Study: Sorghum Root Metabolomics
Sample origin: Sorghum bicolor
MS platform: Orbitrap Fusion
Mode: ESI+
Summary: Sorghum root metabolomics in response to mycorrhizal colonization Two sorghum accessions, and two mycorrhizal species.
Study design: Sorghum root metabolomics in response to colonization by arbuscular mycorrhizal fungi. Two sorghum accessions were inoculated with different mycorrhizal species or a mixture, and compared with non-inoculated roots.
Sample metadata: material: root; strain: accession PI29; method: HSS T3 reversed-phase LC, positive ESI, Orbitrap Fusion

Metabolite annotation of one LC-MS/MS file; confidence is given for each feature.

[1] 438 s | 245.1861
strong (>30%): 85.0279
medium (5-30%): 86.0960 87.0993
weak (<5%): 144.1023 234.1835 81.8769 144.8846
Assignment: The ion is C12H25N2O3+.
Peak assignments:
  85.0279: C4H5O2+ (C8H20N2O lost)
  86.0960: C5H12N+ (C7H13NO3 lost)
  144.1023: C7H14NO2+ (C5H11NO lost)

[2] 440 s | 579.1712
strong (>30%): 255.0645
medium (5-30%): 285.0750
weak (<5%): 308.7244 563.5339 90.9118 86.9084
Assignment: The ion is C27H31O14+.
Structure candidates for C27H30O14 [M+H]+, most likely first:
  O=c1c(-c2ccc(O)cc2)coc2cc(OC3OC(CO)C(OC4OC(CO)C(O)C(O)C4O)C(O)C3O)ccc12: 23%
  not listed: 77%
Peak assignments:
  255.0645: C15H11O4+
  285.0750: C16H13O5+

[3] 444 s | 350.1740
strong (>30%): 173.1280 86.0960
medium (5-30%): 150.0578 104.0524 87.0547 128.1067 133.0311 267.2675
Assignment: Ion C14H28N3O5S+, likely [M+H]+ of C14H27N3O5S; structure open.
Structure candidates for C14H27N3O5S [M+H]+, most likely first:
  Ser-Ile-Met, CCC(C)C(NC(=O)C(N)CO)C(=O)NC(CCSC)C(=O)O: 11%
  Ser-Leu-Met, CSCCC(NC(=O)C(CC(C)C)NC(=O)C(N)CO)C(=O)O: 6%
  not listed: 83%
Peak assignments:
  86.0960: C5H12N+
  87.0547: C3H7N2O+
  104.0524: C4H10NS+
  128.1067: C7H14NO+
  133.0311: C5H9O2S+
  150.0578: C5H12NO2S+
  173.1280: C8H17N2O2+ (C6H11NO3S lost)
